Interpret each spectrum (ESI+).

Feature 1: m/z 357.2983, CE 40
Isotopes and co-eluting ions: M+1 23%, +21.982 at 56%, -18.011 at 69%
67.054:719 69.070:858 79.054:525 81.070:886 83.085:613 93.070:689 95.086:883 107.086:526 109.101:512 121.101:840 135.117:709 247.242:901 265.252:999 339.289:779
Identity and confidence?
MG 18:1, C21H40O4, [M+H]+ (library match). RT = 9.8 min.
Peak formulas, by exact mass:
- m/z 339.289 C21H39O3+ (H2O lost)
- m/z 265.252 C18H33O+ (C3H8O3 lost)
- m/z 247.242 C18H31+ (C3H10O4 lost)
- m/z 135.117 C10H15+
- m/z 121.101 C9H13+
- m/z 109.101 C8H13+
- m/z 107.086 C8H11+
- m/z 95.086 C7H11+
- m/z 93.070 C7H9+
- m/z 83.085 C6H11+
- m/z 81.070 C6H9+
- m/z 79.054 C6H7+
- m/z 69.070 C5H9+
- m/z 67.054 C5H7+

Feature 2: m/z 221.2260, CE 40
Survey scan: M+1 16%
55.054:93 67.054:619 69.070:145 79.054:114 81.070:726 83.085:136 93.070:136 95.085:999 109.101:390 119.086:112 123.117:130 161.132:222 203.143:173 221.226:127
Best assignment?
Ion formula C16H29+; adduct and structure open. RT = 9.8 min.
Peak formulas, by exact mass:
- m/z 221.226 precursor
- m/z 123.117 C9H15+ (C7H14 lost)
- m/z 109.101 C8H13+ (C8H16 lost)
- m/z 95.085 C7H11+ (C9H18 lost)
- m/z 93.070 C7H9+ (C9H20 lost)
- m/z 83.085 C6H11+ (C10H18 lost)
- m/z 81.070 C6H9+ (C10H20 lost)
- m/z 79.054 C6H7+ (C10H22 lost)
- m/z 69.070 C5H9+ (C11H20 lost)
- m/z 67.054 C5H7+ (C11H22 lost)
- m/z 55.054 C4H7+ (C12H22 lost)

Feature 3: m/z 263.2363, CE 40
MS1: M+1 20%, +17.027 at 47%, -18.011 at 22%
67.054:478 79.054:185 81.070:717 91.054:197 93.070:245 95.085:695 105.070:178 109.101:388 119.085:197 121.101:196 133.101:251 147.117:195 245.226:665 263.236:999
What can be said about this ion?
Ion formula C18H31O+; adduct and structure open. RT = 9.8 min.
Peak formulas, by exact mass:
- m/z 263.236 precursor
- m/z 245.226 C18H29+ (H2O lost)
- m/z 147.117 C11H15+ (C7H16O lost)
- m/z 133.101 C10H13+ (C8H18O lost)
- m/z 121.101 C9H13+ (C9H18O lost)
- m/z 119.085 C9H11+ (C9H20O lost)
- m/z 109.101 C8H13+ (C10H18O lost)
- m/z 105.070 C8H9+ (C10H22O lost)
- m/z 95.085 C7H11+ (C11H20O lost)
- m/z 93.070 C7H9+ (C11H22O lost)
- m/z 91.054 C7H7+ (C11H24O lost)
- m/z 81.070 C6H9+ (C12H22O lost)
- m/z 79.054 C6H7+ (C12H24O lost)
- m/z 67.054 C5H7+ (C13H24O lost)

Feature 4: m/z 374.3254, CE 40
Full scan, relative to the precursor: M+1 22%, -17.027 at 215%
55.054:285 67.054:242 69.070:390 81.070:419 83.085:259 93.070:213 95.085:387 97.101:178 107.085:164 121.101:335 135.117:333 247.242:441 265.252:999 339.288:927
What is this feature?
Level 3: C21H40O4 | [M+NH4]+ | MG 18:1 or isomer. RT = 9.8 min.
Peak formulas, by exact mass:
- m/z 339.288 C21H39O3+ (H2O + NH3 lost)
- m/z 265.252 C18H33O+ (C3H11NO3 lost)
- m/z 247.242 C18H31+ (C3H13NO4 lost)
- m/z 135.117 C10H15+
- m/z 121.101 C9H13+
- m/z 107.085 C8H11+
- m/z 97.101 C7H13+
- m/z 95.085 C7H11+
- m/z 93.070 C7H9+
- m/z 83.085 C6H11+
- m/z 81.070 C6H9+

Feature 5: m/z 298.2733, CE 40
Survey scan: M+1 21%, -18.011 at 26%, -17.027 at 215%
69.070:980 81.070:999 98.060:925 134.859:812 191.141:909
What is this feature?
Ion formula C18H36NO2+; adduct and structure open. RT = 9.8 min.
Chance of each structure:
- Linalyl octanoate, C=CC(C)(CCC=C(C)C)OC(=O)CCCCCCC as [M+NH4]+ 0.26
- 2-amino-3-hydroxyoctadec-4-enal, CCCCCCCCCCCCCC=CC(O)C(N)C=O as [M+H]+ 0.03
- not listed 0.71
Peak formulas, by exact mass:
- m/z 98.060 C5H8NO+
- m/z 81.070 C6H9+
- m/z 69.070 C5H9+

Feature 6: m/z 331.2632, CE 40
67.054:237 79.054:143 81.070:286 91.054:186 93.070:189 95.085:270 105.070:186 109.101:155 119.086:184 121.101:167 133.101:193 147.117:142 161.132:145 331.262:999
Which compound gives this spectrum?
Ion formula C22H35O2+; adduct and structure open. RT = 9.9 min.
Peak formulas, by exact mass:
- m/z 331.262 precursor
- m/z 161.132 C12H17+ (C10H18O2 lost)
- m/z 147.117 C11H15+ (C11H20O2 lost)
- m/z 133.101 C10H13+ (C12H22O2 lost)
- m/z 121.101 C9H13+
- m/z 119.086 C9H11+
- m/z 109.101 C8H13+
- m/z 105.070 C8H9+
- m/z 95.085 C7H11+
- m/z 93.070 C7H9+
- m/z 91.054 C7H7+
- m/z 81.070 C6H9+
- m/z 79.054 C6H7+
- m/z 67.054 C5H7+

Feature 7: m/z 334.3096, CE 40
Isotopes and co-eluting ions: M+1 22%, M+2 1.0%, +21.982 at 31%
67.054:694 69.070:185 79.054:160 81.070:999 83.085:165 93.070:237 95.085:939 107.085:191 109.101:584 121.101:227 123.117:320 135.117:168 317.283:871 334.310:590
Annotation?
Ion formula C22H40NO+; adduct and structure open. RT = 10.0 min.
Peak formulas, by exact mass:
- m/z 334.310 precursor
- m/z 317.283 C22H37O+ (NH3 lost)
- m/z 135.117 C10H15+ (C12H25NO lost)
- m/z 123.117 C9H15+
- m/z 121.101 C9H13+
- m/z 109.101 C8H13+
- m/z 107.085 C8H11+
- m/z 95.085 C7H11+
- m/z 93.070 C7H9+
- m/z 83.085 C6H11+
- m/z 81.070 C6H9+
- m/z 79.054 C6H7+
- m/z 69.070 C5H9+
- m/z 67.054 C5H7+

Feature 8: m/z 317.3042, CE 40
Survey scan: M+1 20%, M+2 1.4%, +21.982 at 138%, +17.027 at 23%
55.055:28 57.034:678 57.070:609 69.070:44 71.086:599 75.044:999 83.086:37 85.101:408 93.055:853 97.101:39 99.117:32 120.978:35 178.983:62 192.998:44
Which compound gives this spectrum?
Tentative: MG O-16:0 (C19H40O3, [M+H]+). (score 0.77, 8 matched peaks). RT = 10.0 min.
Peak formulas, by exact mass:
- m/z 97.101 C7H13+
- m/z 93.055 C3H9O3+
- m/z 85.101 C6H13+
- m/z 75.044 C3H7O2+
- m/z 71.086 C5H11+
- m/z 69.070 C5H9+
- m/z 57.070 C4H9+
- m/z 57.034 C3H5O+

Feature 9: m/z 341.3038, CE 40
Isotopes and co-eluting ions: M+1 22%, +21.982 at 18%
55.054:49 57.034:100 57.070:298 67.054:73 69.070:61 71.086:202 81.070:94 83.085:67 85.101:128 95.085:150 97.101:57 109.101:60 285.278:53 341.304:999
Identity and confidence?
Ion formula C21H41O3+; adduct and structure open. RT = 10.0 min.
Peak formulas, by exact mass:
- m/z 341.304 precursor
- m/z 285.278 C18H37O2+ (C3H4O lost)
- m/z 109.101 C8H13+
- m/z 97.101 C7H13+
- m/z 95.085 C7H11+
- m/z 85.101 C6H13+
- m/z 83.085 C6H11+
- m/z 81.070 C6H9+
- m/z 71.086 C5H11+
- m/z 69.070 C5H9+
- m/z 67.054 C5H7+
- m/z 57.070 C4H9+
- m/z 57.034 C3H5O+
- m/z 55.054 C4H7+

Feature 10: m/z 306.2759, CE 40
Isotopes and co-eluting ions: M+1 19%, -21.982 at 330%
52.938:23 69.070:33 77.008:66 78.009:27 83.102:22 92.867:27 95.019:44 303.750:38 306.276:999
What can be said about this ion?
No annotation. RT = 10.0 min

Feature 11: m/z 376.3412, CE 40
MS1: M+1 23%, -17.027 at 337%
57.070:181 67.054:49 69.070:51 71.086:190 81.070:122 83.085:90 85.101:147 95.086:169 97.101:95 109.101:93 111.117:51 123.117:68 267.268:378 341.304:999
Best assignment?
Level 3: C21H42O4 | [M+NH4]+ | MG 18:0 or isomer. RT = 10.1 min.
Peak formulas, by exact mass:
- m/z 341.304 C21H41O3+ (H2O + NH3 lost)
- m/z 267.268 C18H35O+ (C3H11NO3 lost)
- m/z 123.117 C9H15+
- m/z 111.117 C8H15+
- m/z 109.101 C8H13+
- m/z 97.101 C7H13+
- m/z 95.086 C7H11+
- m/z 85.101 C6H13+
- m/z 83.085 C6H11+
- m/z 81.070 C6H9+
- m/z 71.086 C5H11+

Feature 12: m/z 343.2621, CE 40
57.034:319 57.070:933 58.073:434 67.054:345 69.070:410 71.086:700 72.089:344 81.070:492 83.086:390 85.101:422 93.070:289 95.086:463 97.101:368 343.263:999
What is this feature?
Ion formula C23H35O2+; adduct and structure open. RT = 10.1 min.
Peak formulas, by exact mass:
- m/z 343.263 precursor
- m/z 97.101 C7H13+
- m/z 95.086 C7H11+
- m/z 93.070 C7H9+
- m/z 85.101 C6H13+
- m/z 83.086 C6H11+
- m/z 81.070 C6H9+
- m/z 71.086 C5H11+
- m/z 69.070 C5H9+
- m/z 67.054 C5H7+
- m/z 57.070 C4H9+
- m/z 57.034 C3H5O+

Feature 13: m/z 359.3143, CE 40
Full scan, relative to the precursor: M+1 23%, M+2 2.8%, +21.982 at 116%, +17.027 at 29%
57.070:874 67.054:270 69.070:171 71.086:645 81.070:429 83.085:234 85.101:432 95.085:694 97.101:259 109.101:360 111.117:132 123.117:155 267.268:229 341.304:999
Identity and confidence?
MG 18:0, C21H42O4, [M+H]+ (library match). RT = 10.1 min.
Peak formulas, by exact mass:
- m/z 341.304 C21H41O3+ (H2O lost)
- m/z 267.268 C18H35O+ (C3H8O3 lost)
- m/z 123.117 C9H15+
- m/z 111.117 C8H15+
- m/z 109.101 C8H13+
- m/z 97.101 C7H13+
- m/z 95.085 C7H11+
- m/z 85.101 C6H13+
- m/z 83.085 C6H11+
- m/z 81.070 C6H9+
- m/z 71.086 C5H11+
- m/z 69.070 C5H9+
- m/z 67.054 C5H7+
- m/z 57.070 C4H9+

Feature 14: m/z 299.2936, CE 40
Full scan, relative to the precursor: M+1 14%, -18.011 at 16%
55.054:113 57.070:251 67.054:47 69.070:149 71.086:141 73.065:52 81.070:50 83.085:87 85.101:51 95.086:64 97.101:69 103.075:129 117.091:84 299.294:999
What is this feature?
Likely formula C19H38O2 ([M+H]+, ion C19H39O2+). RT = 10.1 min.
Peak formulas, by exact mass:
- m/z 299.294 precursor
- m/z 117.091 C6H13O2+ (C13H26 lost)
- m/z 103.075 C5H11O2+ (C14H28 lost)
- m/z 97.101 C7H13+
- m/z 95.086 C7H11+
- m/z 85.101 C6H13+
- m/z 83.085 C6H11+
- m/z 81.070 C6H9+
- m/z 73.065 C4H9O+
- m/z 71.086 C5H11+
- m/z 69.070 C5H9+
- m/z 67.054 C5H7+
- m/z 57.070 C4H9+
- m/z 55.054 C4H7+

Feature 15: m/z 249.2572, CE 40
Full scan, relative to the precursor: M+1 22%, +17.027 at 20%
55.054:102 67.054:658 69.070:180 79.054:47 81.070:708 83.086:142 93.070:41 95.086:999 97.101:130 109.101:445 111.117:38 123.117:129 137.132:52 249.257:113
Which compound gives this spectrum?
Ion formula C18H33+; adduct and structure open. RT = 10.1 min.
Peak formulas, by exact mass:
- m/z 249.257 precursor
- m/z 137.132 C10H17+ (C8H16 lost)
- m/z 123.117 C9H15+ (C9H18 lost)
- m/z 109.101 C8H13+ (C10H20 lost)
- m/z 97.101 C7H13+ (C11H20 lost)
- m/z 95.086 C7H11+ (C11H22 lost)
- m/z 93.070 C7H9+ (C11H24 lost)
- m/z 83.086 C6H11+ (C12H22 lost)
- m/z 81.070 C6H9+ (C12H24 lost)
- m/z 79.054 C6H7+ (C12H26 lost)
- m/z 69.070 C5H9+ (C13H24 lost)
- m/z 67.054 C5H7+ (C13H26 lost)
- m/z 55.054 C4H7+ (C14H26 lost)

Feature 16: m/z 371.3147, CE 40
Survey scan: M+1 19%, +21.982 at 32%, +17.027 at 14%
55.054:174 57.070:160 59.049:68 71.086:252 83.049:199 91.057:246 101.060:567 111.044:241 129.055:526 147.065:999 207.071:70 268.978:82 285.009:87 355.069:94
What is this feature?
Tentative: Di(2-ethylhexyl) adipate (C22H42O4, [M+H]+), CCCCC(CC)COC(=O)CCCCC(=O)OCC(CC)CCCC, or a close isomer. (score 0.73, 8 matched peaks). RT = 10.1 min.
Peak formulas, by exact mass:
- m/z 147.065 C6H11O4+
- m/z 129.055 C6H9O3+
- m/z 111.044 C6H7O2+
- m/z 101.060 C5H9O2+
- m/z 83.049 C5H7O+
- m/z 71.086 C5H11+
- m/z 57.070 C4H9+
- m/z 55.054 C4H7+

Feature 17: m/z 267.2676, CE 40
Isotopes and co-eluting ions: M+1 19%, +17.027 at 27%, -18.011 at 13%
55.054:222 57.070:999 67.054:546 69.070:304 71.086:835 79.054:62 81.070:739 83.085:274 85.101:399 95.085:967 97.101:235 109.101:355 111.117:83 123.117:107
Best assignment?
Ion formula C18H35O+; adduct and structure open. Possibly an in-source product of scan 11. RT = 10.1 min.
Peak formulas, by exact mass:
- m/z 123.117 C9H15+ (C9H20O lost)
- m/z 111.117 C8H15+ (C10H20O lost)
- m/z 109.101 C8H13+ (C10H22O lost)
- m/z 97.101 C7H13+ (C11H22O lost)
- m/z 95.085 C7H11+ (C11H24O lost)
- m/z 85.101 C6H13+ (C12H22O lost)
- m/z 83.085 C6H11+ (C12H24O lost)
- m/z 81.070 C6H9+ (C12H26O lost)
- m/z 79.054 C6H7+ (C12H28O lost)
- m/z 71.086 C5H11+ (C13H24O lost)
- m/z 69.070 C5H9+ (C13H26O lost)
- m/z 67.054 C5H7+
- m/z 57.070 C4H9+
- m/z 55.054 C4H7+

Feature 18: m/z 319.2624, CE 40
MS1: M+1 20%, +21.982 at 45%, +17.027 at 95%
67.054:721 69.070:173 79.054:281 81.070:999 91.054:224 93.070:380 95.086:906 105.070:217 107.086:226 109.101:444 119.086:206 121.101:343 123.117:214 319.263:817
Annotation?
Ion formula C21H35O2+; adduct and structure open. RT = 10.1 min.
Peak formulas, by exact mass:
- m/z 319.263 precursor
- m/z 123.117 C9H15+ (C12H20O2 lost)
- m/z 121.101 C9H13+ (C12H22O2 lost)
- m/z 119.086 C9H11+
- m/z 109.101 C8H13+
- m/z 107.086 C8H11+
- m/z 105.070 C8H9+
- m/z 95.086 C7H11+
- m/z 93.070 C7H9+
- m/z 91.054 C7H7+
- m/z 81.070 C6H9+
- m/z 79.054 C6H7+
- m/z 69.070 C5H9+
- m/z 67.054 C5H7+

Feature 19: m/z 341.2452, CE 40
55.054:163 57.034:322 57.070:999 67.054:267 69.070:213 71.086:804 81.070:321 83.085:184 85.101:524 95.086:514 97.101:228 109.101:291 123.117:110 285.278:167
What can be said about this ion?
Ion formula C21H34NaO2+; adduct and structure open. This ion alone may not settle the call. RT = 10.1 min.
Peak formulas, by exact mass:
- m/z 123.117 C9H15+
- m/z 109.101 C8H13+
- m/z 97.101 C7H13+
- m/z 95.086 C7H11+
- m/z 85.101 C6H13+
- m/z 83.085 C6H11+
- m/z 81.070 C6H9+
- m/z 71.086 C5H11+
- m/z 69.070 C5H9+
- m/z 67.054 C5H7+
- m/z 57.070 C4H9+
- m/z 57.034 C3H5O+
- m/z 55.054 C4H7+

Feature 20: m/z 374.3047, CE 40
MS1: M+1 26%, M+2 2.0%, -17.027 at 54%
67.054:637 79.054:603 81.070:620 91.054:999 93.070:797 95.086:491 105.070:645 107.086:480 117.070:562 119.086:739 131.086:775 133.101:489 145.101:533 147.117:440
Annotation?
Ion formula C24H40NO2+; adduct and structure open. RT = 10.1 min.
Peak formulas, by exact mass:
- m/z 147.117 C11H15+
- m/z 145.101 C11H13+
- m/z 133.101 C10H13+
- m/z 131.086 C10H11+
- m/z 119.086 C9H11+
- m/z 117.070 C9H9+
- m/z 107.086 C8H11+
- m/z 105.070 C8H9+
- m/z 95.086 C7H11+
- m/z 93.070 C7H9+
- m/z 91.054 C7H7+
- m/z 81.070 C6H9+
- m/z 79.054 C6H7+
- m/z 67.054 C5H7+

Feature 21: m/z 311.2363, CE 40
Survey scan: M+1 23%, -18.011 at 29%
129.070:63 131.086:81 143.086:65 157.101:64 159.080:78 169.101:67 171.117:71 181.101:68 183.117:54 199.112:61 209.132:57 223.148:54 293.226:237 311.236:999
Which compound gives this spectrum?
Ion formula C22H31O+; adduct and structure open. RT = 10.2 min.
Peak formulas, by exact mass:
- m/z 311.236 precursor
- m/z 293.226 C22H29+ (H2O lost)
- m/z 223.148 C17H19+ (C5H12O lost)
- m/z 209.132 C16H17+ (C6H14O lost)
- m/z 199.112 C14H15O+ (C8H16 lost)
- m/z 183.117 C14H15+ (C8H16O lost)
- m/z 181.101 C14H13+ (C8H18O lost)
- m/z 171.117 C13H15+ (C9H16O lost)
- m/z 169.101 C13H13+ (C9H18O lost)
- m/z 159.080 C11H11O+ (C11H20 lost)
- m/z 157.101 C12H13+ (C10H18O lost)
- m/z 143.086 C11H11+ (C11H20O lost)
- m/z 131.086 C10H11+ (C12H20O lost)
- m/z 129.070 C10H9+ (C12H22O lost)

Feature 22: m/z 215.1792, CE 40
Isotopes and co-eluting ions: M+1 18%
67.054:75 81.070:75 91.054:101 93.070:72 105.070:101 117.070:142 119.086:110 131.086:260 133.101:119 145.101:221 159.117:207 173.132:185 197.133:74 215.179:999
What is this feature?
Ion formula C16H23+; adduct and structure open. RT = 10.2 min.
Peak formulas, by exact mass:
- m/z 215.179 precursor
- m/z 173.132 C13H17+ (C3H6 lost)
- m/z 159.117 C12H15+ (C4H8 lost)
- m/z 145.101 C11H13+ (C5H10 lost)
- m/z 133.101 C10H13+ (C6H10 lost)
- m/z 131.086 C10H11+ (C6H12 lost)
- m/z 119.086 C9H11+ (C7H12 lost)
- m/z 117.070 C9H9+ (C7H14 lost)
- m/z 105.070 C8H9+ (C8H14 lost)
- m/z 93.070 C7H9+ (C9H14 lost)
- m/z 91.054 C7H7+ (C9H16 lost)
- m/z 81.070 C6H9+ (C10H14 lost)
- m/z 67.054 C5H7+ (C11H16 lost)

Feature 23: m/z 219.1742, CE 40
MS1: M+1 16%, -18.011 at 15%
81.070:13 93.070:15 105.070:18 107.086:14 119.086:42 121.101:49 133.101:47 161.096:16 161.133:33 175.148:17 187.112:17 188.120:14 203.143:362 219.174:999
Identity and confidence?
Neutral formula C15H24O2 ([M+H-H2O]+); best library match 3,5-Di-tert-butyl-4-hydroxybenzyl alcohol, SMILES CC(C)(C)c1cc(CO)cc(C(C)(C)C)c1O. RT = 10.2 min.
Peak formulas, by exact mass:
- m/z 219.174 precursor
- m/z 203.143 C14H19O+ (CH4 lost)
- m/z 175.148 C13H19+ (C2H4O lost)
- m/z 161.133 C12H17+ (C3H6O lost)
- m/z 161.096 C11H13O+ (C4H10 lost)
- m/z 133.101 C10H13+ (C5H10O lost)
- m/z 121.101 C9H13+ (C6H10O lost)
- m/z 119.086 C9H11+ (C6H12O lost)
- m/z 107.086 C8H11+ (C7H12O lost)
- m/z 105.070 C8H9+ (C7H14O lost)
- m/z 93.070 C7H9+ (C8H14O lost)
- m/z 81.070 C6H9+ (C9H14O lost)

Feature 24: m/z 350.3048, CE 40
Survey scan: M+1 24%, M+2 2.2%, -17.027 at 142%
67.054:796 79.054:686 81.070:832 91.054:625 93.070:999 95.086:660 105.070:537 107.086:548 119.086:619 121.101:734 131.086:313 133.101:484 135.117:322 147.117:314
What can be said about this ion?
Ion formula C22H40NO2+; adduct and structure open. RT = 10.2 min.
Peak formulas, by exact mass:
- m/z 147.117 C11H15+
- m/z 135.117 C10H15+
- m/z 133.101 C10H13+
- m/z 131.086 C10H11+
- m/z 121.101 C9H13+
- m/z 119.086 C9H11+
- m/z 107.086 C8H11+
- m/z 105.070 C8H9+
- m/z 95.086 C7H11+
- m/z 93.070 C7H9+
- m/z 91.054 C7H7+
- m/z 81.070 C6H9+
- m/z 79.054 C6H7+
- m/z 67.054 C5H7+

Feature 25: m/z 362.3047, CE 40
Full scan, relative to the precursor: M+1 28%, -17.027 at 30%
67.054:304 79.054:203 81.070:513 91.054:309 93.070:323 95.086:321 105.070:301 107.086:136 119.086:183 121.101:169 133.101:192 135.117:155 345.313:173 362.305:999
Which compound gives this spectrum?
Ion formula C23H40NO2+; adduct and structure open. RT = 10.2 min.
Peak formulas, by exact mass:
- m/z 362.305 precursor
- m/z 135.117 C10H15+
- m/z 133.101 C10H13+
- m/z 121.101 C9H13+
- m/z 119.086 C9H11+
- m/z 107.086 C8H11+
- m/z 105.070 C8H9+
- m/z 95.086 C7H11+
- m/z 93.070 C7H9+
- m/z 91.054 C7H7+
- m/z 81.070 C6H9+
- m/z 79.054 C6H7+
- m/z 67.054 C5H7+

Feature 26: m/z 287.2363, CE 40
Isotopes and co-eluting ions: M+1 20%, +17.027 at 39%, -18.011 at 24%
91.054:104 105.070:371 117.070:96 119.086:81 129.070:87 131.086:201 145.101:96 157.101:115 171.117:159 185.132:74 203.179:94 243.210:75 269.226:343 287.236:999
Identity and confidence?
Ion formula C20H31O+; adduct and structure open. RT = 10.2 min.
Peak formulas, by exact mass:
- m/z 287.236 precursor
- m/z 269.226 C20H29+ (H2O lost)
- m/z 243.210 C18H27+ (C2H4O lost)
- m/z 203.179 C15H23+ (C5H8O lost)
- m/z 185.132 C14H17+ (C6H14O lost)
- m/z 171.117 C13H15+ (C7H16O lost)
- m/z 157.101 C12H13+ (C8H18O lost)
- m/z 145.101 C11H13+ (C9H18O lost)
- m/z 131.086 C10H11+ (C10H20O lost)
- m/z 129.070 C10H9+ (C10H22O lost)
- m/z 119.086 C9H11+ (C11H20O lost)
- m/z 117.070 C9H9+ (C11H22O lost)
- m/z 105.070 C8H9+ (C12H22O lost)
- m/z 91.054 C7H7+ (C13H24O lost)

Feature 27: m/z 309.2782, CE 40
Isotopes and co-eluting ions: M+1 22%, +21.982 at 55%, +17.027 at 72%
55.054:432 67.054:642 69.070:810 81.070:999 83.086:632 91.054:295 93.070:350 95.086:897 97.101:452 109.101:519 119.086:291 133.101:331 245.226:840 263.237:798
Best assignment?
Likely formula C20H36O2 ([M+H]+, ion C20H37O2+). Class: Fatty Acyls. RT = 10.3 min.
Peak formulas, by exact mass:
- m/z 263.237 C18H31O+ (C2H6O lost)
- m/z 245.226 C18H29+ (C2H8O2 lost)
- m/z 133.101 C10H13+ (C10H24O2 lost)
- m/z 119.086 C9H11+ (C11H26O2 lost)
- m/z 109.101 C8H13+
- m/z 97.101 C7H13+
- m/z 95.086 C7H11+
- m/z 93.070 C7H9+
- m/z 91.054 C7H7+
- m/z 83.086 C6H11+
- m/z 81.070 C6H9+
- m/z 69.070 C5H9+
- m/z 67.054 C5H7+
- m/z 55.054 C4H7+

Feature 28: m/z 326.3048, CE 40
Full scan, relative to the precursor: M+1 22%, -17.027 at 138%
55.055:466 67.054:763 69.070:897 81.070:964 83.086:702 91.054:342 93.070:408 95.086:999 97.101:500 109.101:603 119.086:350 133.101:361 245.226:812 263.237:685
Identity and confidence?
Ion formula C20H40NO2+; adduct and structure open. RT = 10.3 min.
Peak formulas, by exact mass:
- m/z 263.237 C18H31O+ (C2H9NO lost)
- m/z 245.226 C18H29+ (C2H11NO2 lost)
- m/z 133.101 C10H13+ (C10H27NO2 lost)
- m/z 119.086 C9H11+
- m/z 109.101 C8H13+
- m/z 97.101 C7H13+
- m/z 95.086 C7H11+
- m/z 93.070 C7H9+
- m/z 91.054 C7H7+
- m/z 83.086 C6H11+
- m/z 81.070 C6H9+
- m/z 69.070 C5H9+
- m/z 67.054 C5H7+
- m/z 55.055 C4H7+

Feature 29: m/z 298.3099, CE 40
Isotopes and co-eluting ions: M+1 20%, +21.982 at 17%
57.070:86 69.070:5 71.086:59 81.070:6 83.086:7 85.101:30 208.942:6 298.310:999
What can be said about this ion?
Ion formula C19H40NO+; adduct and structure open. RT = 10.3 min.
Peak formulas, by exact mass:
- m/z 298.310 precursor
- m/z 85.101 C6H13+
- m/z 83.086 C6H11+
- m/z 81.070 C6H9+
- m/z 71.086 C5H11+
- m/z 69.070 C5H9+
- m/z 57.070 C4H9+

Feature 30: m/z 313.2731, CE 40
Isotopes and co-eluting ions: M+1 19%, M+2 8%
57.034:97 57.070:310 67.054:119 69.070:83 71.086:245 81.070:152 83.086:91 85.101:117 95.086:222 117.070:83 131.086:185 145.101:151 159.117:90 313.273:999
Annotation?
Ion formula C19H37O3+; adduct and structure open. Class: Glycerolipids. RT = 10.3 min.
Peak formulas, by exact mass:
- m/z 313.273 precursor
- m/z 159.117 C12H15+ (C7H22O3 lost)
- m/z 145.101 C11H13+ (C8H24O3 lost)
- m/z 131.086 C10H11+ (C9H26O3 lost)
- m/z 117.070 C9H9+ (C10H28O3 lost)
- m/z 95.086 C7H11+
- m/z 85.101 C6H13+
- m/z 83.086 C6H11+
- m/z 81.070 C6H9+
- m/z 71.086 C5H11+
- m/z 69.070 C5H9+
- m/z 67.054 C5H7+
- m/z 57.070 C4H9+
- m/z 57.034 C3H5O+

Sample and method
Sample origin: Homo sapiens
Acquired on: Thermo Q Exactive HF-X Orbitrap
Treatment: beta-glucan
Method: reversed phase C18, positive mode
Material: monocytes (cultured cells)
Sample metadata: chromatography: Reversed phase; ACQUITY UPLC BEH C18 (100 x 2.1mm,1.7um); sample source: Cultured cells
Dataset: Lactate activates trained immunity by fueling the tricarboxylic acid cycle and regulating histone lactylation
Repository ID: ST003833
